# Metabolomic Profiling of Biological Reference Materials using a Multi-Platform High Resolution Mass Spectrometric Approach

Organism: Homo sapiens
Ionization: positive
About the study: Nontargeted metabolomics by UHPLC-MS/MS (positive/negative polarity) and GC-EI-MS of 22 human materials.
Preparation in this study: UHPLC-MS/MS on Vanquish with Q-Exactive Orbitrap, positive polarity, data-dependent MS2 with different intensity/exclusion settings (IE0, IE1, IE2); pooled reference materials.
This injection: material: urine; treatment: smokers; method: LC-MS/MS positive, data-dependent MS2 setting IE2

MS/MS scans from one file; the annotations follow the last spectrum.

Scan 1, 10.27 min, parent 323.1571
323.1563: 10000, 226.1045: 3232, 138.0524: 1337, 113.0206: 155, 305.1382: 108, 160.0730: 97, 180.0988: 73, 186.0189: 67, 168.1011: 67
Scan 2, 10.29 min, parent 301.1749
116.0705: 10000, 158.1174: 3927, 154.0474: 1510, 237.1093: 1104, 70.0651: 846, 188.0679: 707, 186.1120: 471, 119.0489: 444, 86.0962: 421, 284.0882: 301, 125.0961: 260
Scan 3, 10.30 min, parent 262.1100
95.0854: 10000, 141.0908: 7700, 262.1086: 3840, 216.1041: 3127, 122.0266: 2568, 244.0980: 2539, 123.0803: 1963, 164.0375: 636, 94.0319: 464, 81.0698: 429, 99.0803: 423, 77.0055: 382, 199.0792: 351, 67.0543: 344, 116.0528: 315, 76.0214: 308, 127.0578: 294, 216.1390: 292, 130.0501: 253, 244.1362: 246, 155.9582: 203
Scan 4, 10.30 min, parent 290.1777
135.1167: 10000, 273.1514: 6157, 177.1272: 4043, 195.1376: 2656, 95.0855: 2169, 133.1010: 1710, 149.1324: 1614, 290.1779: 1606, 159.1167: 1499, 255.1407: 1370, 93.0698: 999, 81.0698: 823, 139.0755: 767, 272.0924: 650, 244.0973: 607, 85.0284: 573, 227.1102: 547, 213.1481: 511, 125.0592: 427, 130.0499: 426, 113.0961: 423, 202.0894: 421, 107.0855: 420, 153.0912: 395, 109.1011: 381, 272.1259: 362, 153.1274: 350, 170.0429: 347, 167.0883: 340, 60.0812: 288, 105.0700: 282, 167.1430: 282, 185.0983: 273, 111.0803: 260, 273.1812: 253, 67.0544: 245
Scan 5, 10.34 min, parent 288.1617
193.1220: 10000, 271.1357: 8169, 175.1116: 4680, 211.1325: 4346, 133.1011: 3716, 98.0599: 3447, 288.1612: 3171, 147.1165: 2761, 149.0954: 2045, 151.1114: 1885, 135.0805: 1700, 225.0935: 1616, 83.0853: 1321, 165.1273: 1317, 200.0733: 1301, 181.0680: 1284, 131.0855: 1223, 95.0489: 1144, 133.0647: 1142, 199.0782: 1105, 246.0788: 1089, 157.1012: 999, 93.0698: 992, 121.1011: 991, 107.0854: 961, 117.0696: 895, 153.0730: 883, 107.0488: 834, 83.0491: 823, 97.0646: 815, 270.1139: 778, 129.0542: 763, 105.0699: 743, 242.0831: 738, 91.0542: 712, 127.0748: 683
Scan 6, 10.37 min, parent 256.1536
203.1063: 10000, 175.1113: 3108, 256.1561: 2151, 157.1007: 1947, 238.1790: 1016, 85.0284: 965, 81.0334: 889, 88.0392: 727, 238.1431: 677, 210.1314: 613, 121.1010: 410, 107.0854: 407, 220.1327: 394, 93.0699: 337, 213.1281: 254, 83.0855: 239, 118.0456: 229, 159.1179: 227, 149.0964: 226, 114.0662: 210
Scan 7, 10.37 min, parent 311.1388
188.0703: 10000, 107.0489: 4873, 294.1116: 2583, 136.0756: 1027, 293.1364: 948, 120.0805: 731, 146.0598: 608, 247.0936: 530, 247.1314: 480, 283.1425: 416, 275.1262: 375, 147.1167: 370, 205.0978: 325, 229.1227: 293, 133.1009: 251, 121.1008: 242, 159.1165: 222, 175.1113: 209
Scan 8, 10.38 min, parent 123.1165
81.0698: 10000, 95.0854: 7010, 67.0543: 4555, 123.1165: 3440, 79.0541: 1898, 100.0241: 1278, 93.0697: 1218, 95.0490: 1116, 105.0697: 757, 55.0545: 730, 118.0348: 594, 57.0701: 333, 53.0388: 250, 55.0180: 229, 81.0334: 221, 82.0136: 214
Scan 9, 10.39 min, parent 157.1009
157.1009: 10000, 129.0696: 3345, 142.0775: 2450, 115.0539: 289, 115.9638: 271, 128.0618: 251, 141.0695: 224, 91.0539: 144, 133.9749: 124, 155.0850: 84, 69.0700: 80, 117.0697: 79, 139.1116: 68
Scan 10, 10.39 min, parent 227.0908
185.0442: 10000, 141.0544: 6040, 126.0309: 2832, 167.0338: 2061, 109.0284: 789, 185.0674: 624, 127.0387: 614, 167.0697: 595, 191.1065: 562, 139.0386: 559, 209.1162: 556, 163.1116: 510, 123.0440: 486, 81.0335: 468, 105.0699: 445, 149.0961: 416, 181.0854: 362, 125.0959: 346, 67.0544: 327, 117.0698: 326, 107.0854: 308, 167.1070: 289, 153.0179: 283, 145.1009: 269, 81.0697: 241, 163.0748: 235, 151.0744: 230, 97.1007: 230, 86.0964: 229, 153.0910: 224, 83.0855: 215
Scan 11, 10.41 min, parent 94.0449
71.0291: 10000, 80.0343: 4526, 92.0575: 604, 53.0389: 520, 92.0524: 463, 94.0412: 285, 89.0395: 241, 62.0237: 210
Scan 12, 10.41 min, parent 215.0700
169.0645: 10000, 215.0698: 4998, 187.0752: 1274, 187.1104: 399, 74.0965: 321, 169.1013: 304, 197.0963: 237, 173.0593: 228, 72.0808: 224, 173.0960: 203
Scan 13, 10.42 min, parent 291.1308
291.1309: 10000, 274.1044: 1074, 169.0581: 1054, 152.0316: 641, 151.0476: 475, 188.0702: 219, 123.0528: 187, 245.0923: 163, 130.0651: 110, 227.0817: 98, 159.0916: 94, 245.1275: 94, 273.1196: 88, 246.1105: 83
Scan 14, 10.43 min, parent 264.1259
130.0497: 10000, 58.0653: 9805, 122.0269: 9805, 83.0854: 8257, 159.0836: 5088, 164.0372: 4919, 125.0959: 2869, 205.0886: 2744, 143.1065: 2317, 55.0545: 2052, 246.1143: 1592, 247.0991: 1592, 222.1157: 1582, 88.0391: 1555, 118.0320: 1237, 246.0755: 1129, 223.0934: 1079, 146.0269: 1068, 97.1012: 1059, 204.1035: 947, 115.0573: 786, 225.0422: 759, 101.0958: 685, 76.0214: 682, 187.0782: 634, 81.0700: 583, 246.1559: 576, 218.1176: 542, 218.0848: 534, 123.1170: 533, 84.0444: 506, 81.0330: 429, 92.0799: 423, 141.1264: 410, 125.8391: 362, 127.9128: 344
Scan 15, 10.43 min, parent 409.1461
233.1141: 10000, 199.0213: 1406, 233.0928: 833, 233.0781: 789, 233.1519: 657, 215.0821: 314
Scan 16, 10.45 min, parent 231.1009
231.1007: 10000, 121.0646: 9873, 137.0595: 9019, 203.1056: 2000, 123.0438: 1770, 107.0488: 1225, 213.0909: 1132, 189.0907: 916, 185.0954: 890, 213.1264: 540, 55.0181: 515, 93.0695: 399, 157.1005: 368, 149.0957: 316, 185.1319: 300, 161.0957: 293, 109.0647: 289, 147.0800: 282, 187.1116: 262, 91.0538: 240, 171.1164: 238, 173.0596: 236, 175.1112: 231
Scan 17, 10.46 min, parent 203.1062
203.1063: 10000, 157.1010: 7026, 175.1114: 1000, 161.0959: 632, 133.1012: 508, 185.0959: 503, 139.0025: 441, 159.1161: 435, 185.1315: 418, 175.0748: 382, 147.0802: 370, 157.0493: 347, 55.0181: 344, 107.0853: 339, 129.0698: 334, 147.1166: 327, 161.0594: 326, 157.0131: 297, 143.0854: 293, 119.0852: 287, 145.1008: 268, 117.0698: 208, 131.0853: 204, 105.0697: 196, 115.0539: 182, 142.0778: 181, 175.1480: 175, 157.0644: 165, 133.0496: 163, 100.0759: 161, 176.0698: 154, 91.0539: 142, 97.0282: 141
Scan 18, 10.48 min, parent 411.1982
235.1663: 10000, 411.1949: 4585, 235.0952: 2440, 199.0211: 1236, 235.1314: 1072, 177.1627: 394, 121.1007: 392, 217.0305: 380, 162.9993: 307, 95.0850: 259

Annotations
1 (323.1571): C14H24N2NaO5+; most likely C14H24N2O5 as [M+Na]+. No structure assigned. Class: Carboxylic acids and derivatives.
Peaks:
- m/z 323.1563 C14H24N2NaO5+ (precursor)
- m/z 226.1045 C9H17NNaO4+ (C5H7NO lost)
- m/z 138.0524 C5H9NNaO2+ (C9H15NO3 lost)
- m/z 113.0206 C3H6NaO3+
2 (301.1749): C14H25N2O5+; most likely C14H24N2O5 as [M+H]+. No structure assigned. Class: Carboxylic acids and derivatives. Confidence 0.95.
Peaks:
- m/z 186.1120 C9H16NO3+ (C5H9NO2 lost)
- m/z 158.1174 C8H16NO2+ (C6H9NO3 lost)
- m/z 119.0489 C8H7O+ (C6H18N2O4 lost)
- m/z 116.0705 C5H10NO2+ (C9H15NO3 lost)
- m/z 86.0962 C5H12N+
- m/z 70.0651 C4H8N+
3 (262.1100): C11H20NO4S+; most likely C11H19NO4S as [M+H]+. No structure assigned. Class: Carboxylic acids and derivatives. Confidence 0.93.
Peaks:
- m/z 262.1086 C11H20NO4S+ (precursor)
- m/z 216.1041 C10H18NO2S+ (CH2O2 lost)
- m/z 164.0375 C5H10NO3S+ (C6H10O lost)
- m/z 141.0908 C8H13O2+ (C3H7NO2S lost)
- m/z 123.0803 C8H11O+ (C3H9NO3S lost)
- m/z 122.0266 C3H8NO2S+ (C8H12O2 lost)
- m/z 99.0803 C6H11O+ (C5H9NO3S lost)
- m/z 95.0854 C7H11+ (C4H9NO4S lost)
- m/z 94.0319 C2H8NOS+ (C9H12O3 lost)
- m/z 81.0698 C6H9+ (C5H11NO4S lost)
4 (290.1777): C14H28NO3S+; most likely C14H24O3S as [M+NH4]+. No structure assigned.
Peaks:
- m/z 290.1779 C14H28NO3S+ (precursor)
- m/z 273.1514 C14H25O3S+ (NH3 lost)
- m/z 255.1407 C14H23O2S+ (H2O + NH3 lost)
- m/z 227.1102 C12H19O2S+ (C2H9NO lost)
- m/z 213.1481 C12H21O3+ (C2H7NS lost)
- m/z 202.0894 C9H16NO2S+ (C5H12O lost)
- m/z 195.1376 C12H19O2+ (C2H9NOS lost)
- m/z 177.1272 C12H17O+ (C2H11NO2S lost)
- m/z 159.1167 C12H15+ (C2H13NO3S lost)
- m/z 149.1324 C11H17+ (C3H11NO3S lost)
- m/z 139.0755 C8H11O2+ (C6H17NOS lost)
- m/z 135.1167 C10H15+ (C4H13NO3S lost)
- m/z 133.1010 C10H13+ (C4H15NO3S lost)
- m/z 125.0592 C7H9O2+ (C7H19NOS lost)
- m/z 113.0961 C7H13O+ (C7H15NO2S lost)
- m/z 107.0855 C8H11+ (C6H17NO3S lost)
- m/z 95.0855 C7H11+ (C7H17NO3S lost)
- m/z 93.0698 C7H9+ (C7H19NO3S lost)
- m/z 85.0284 C4H5O2+
- m/z 81.0698 C6H9+
5 (288.1617): The ion is best explained as C14H26NO3S+.
Peaks:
- m/z 288.1612 C14H26NO3S+ (precursor)
- m/z 271.1357 C14H23O3S+ (NH3 lost)
- m/z 225.0935 C12H17O2S+ (C2H9NO lost)
- m/z 211.1325 C12H19O3+ (C2H7NS lost)
- m/z 200.0733 C9H14NO2S+ (C5H12O lost)
- m/z 199.0782 C10H15O2S+ (C4H11NO lost)
- m/z 193.1220 C12H17O2+ (C2H9NOS lost)
- m/z 175.1116 C12H15O+ (C2H11NO2S lost)
- m/z 165.1273 C11H17O+ (C3H9NO2S lost)
- m/z 157.1012 C12H13+ (C2H13NO3S lost)
- m/z 153.0730 C9H13S+ (C5H13NO3 lost)
- m/z 151.1114 C10H15O+ (C4H11NO2S lost)
- m/z 149.0954 C10H13O+ (C4H13NO2S lost)
- m/z 147.1165 C11H15+ (C3H11NO3S lost)
- m/z 135.0805 C9H11O+ (C5H15NO2S lost)
- m/z 133.1011 C10H13+ (C4H13NO3S lost)
- m/z 133.0647 C9H9O+ (C5H17NO2S lost)
- m/z 131.0855 C10H11+ (C4H15NO3S lost)
- m/z 129.0542 C6H9O3+ (C8H17NS lost)
- m/z 127.0748 C7H11O2+ (C7H15NOS lost)
- m/z 121.1011 C9H13+ (C5H13NO3S lost)
- m/z 117.0696 C9H9+ (C5H17NO3S lost)
- m/z 107.0854 C8H11+ (C6H15NO3S lost)
- m/z 107.0488 C7H7O+ (C7H19NO2S lost)
- m/z 105.0699 C8H9+ (C6H17NO3S lost)
- m/z 98.0599 C5H8NO+ (C9H18O2S lost)
- m/z 97.0646 C6H9O+ (C8H17NO2S lost)
- m/z 95.0489 C6H7O+ (C8H19NO2S lost)
- m/z 93.0698 C7H9+ (C7H17NO3S lost)
- m/z 91.0542 C7H7+ (C7H19NO3S lost)
- m/z 83.0853 C6H11+
- m/z 83.0491 C5H7O+
6 (256.1536): C13H22NO4+; most likely C13H18O4 as [M+NH4]+. No structure assigned.
Peaks:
- m/z 256.1561 C13H22NO4+ (precursor)
- m/z 238.1431 C13H20NO3+ (H2O lost)
- m/z 203.1063 C13H15O2+ (2 H2O + NH3 lost)
- m/z 175.1113 C12H15O+ (CH7NO3 lost)
- m/z 157.1007 C12H13+ (CH9NO4 lost)
- m/z 121.1010 C9H13+ (C4H9NO4 lost)
- m/z 107.0854 C8H11+ (C5H11NO4 lost)
- m/z 85.0284 C4H5O2+ (C9H17NO2 lost)
- m/z 81.0334 C5H5O+ (C8H17NO3 lost)
7 (311.1388): Unknown.
8 (123.1165): The ion is C9H15+. Confidence 1.00.
Peaks:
- m/z 123.1165 C9H15+ (precursor)
- m/z 95.0854 C7H11+ (C2H4 lost)
- m/z 93.0697 C7H9+ (C2H6 lost)
- m/z 81.0698 C6H9+ (C3H6 lost)
- m/z 79.0541 C6H7+ (C3H8 lost)
- m/z 67.0543 C5H7+ (C4H8 lost)
- m/z 55.0545 C4H7+ (C5H8 lost)
9 (157.1009): The ion is C12H13+. Confidence 1.00. Possibly an in-source product of 6.
Peaks:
- m/z 157.1009 C12H13+ (precursor)
- m/z 142.0775 C11H10+•
- m/z 141.0695 C11H9+ (CH4 lost)
- m/z 129.0696 C10H9+ (C2H4 lost)
- m/z 115.0539 C9H7+ (C3H6 lost)
- m/z 91.0539 C7H7+ (C5H6 lost)
10 (227.0908): C11H15O5+; most likely C11H14O5 as [M+H]+. No structure assigned. Class: Benzene and substituted derivatives. Confidence 0.99.
Peaks:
- m/z 185.0442 C8H9O5+ (C3H6 lost)
- m/z 167.0697 C9H11O3+ (C2H4O2 lost)
- m/z 167.0338 C8H7O4+ (C3H8O lost)
- m/z 149.0961 C10H13O+ (CH2O4 lost)
- m/z 141.0544 C7H9O3+ (C4H6O2 lost)
- m/z 139.0386 C7H7O3+ (C4H8O2 lost)
- m/z 127.0387 C6H7O3+ (C5H8O2 lost)
- m/z 126.0309 C6H6O3+•
- m/z 123.0440 C7H7O2+ (C4H8O3 lost)
- m/z 109.0284 C6H5O2+ (C5H10O3 lost)
- m/z 105.0699 C8H9+ (C3H6O5 lost)
- m/z 81.0335 C5H5O+ (C6H10O4 lost)
11 (94.0449): Unknown.
12 (215.0700): The ion is C13H11O3+. Confidence 0.99.
Peaks:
- m/z 215.0698 C13H11O3+ (precursor)
- m/z 187.0752 C12H11O2+ (CO lost)
- m/z 169.0645 C12H9O+ (CH2O2 lost)
13 (291.1308): C13H20N2NaO4+; most likely C13H20N2O4 as [M+Na]+. No structure assigned. Class: Carboxylic acids and derivatives.
Peaks:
- m/z 291.1309 C13H20N2NaO4+ (precursor)
- m/z 274.1044 C13H17NNaO4+ (NH3 lost)
- m/z 273.1196 C13H18N2NaO3+ (H2O lost)
- m/z 246.1105 C12H17NNaO3+ (CH3NO lost)
- m/z 188.0702 C11H10NO2+ (C2H10NNaO2 lost)
- m/z 169.0581 C5H10N2NaO3+ (C8H10O lost)
- m/z 159.0916 C10H11N2+ (C3H9NaO4 lost)
- m/z 152.0316 C5H7NNaO3+ (C8H13NO lost)
- m/z 151.0476 C5H8N2NaO2+ (C8H12O2 lost)
- m/z 130.0651 C9H8N+ (C4H12NNaO4 lost)
- m/z 123.0528 C4H8N2NaO+ (C9H12O3 lost)
14 (264.1259): No confident match or formula.
15 (409.1461): C18H26NaO9+; most likely C18H26O9 as [M+Na]+. No structure assigned. Confidence 0.91.
Peaks:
- m/z 233.1141 C12H18NaO3+ (C6H8O6 lost)
- m/z 233.0781 C11H14NaO4+ (C7H12O5 lost)
- m/z 199.0213 C6H8NaO6+
16 (231.1009): The ion is C14H15O3+. Class: Stilbenes. Confidence 1.00.
Peaks:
- m/z 231.1007 C14H15O3+ (precursor)
- m/z 213.0909 C14H13O2+ (H2O lost)
- m/z 203.1056 C13H15O2+ (CO lost)
- m/z 189.0907 C12H13O2+ (C2H2O lost)
- m/z 185.0954 C13H13O+ (CH2O2 lost)
- m/z 137.0595 C8H9O2+ (C6H6O lost)
- m/z 123.0438 C7H7O2+ (C7H8O lost)
- m/z 121.0646 C8H9O+ (C6H6O2 lost)
- m/z 107.0488 C7H7O+ (C7H8O2 lost)
- m/z 93.0695 C7H9+ (C7H6O3 lost)
- m/z 55.0181 C3H3O+ (C11H12O2 lost)
17 (203.1062): The ion is C13H15O2+. Confidence 0.99. Possibly an in-source product of 16.
Peaks:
- m/z 203.1063 C13H15O2+ (precursor)
- m/z 185.0959 C13H13O+ (H2O lost)
- m/z 175.1114 C12H15O+ (CO lost)
- m/z 175.0748 C11H11O2+ (C2H4 lost)
- m/z 161.0959 C11H13O+ (C2H2O lost)
- m/z 161.0594 C10H9O2+ (C3H6 lost)
- m/z 159.1161 C12H15+ (CO2 lost)
- m/z 157.1010 C12H13+ (CH2O2 lost)
- m/z 147.1166 C11H15+ (C2O2 lost)
- m/z 147.0802 C10H11O+ (C3H4O lost)
- m/z 143.0854 C11H11+ (C2H4O2 lost)
- m/z 133.1012 C10H13+ (C3H2O2 lost)
- m/z 129.0698 C10H9+ (C3H6O2 lost)
- m/z 119.0852 C9H11+ (C4H4O2 lost)
- m/z 107.0853 C8H11+ (C5H4O2 lost)
- m/z 55.0181 C3H3O+ (C10H12O lost)
18 (411.1982): C19H32NaO8+; most likely C19H32O8 as [M+Na]+. No structure assigned. Confidence 0.94.
Peaks:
- m/z 411.1949 C19H32NaO8+ (precursor)
- m/z 235.1663 C13H24NaO2+ (C6H8O6 lost)
- m/z 199.0211 C6H8NaO6+
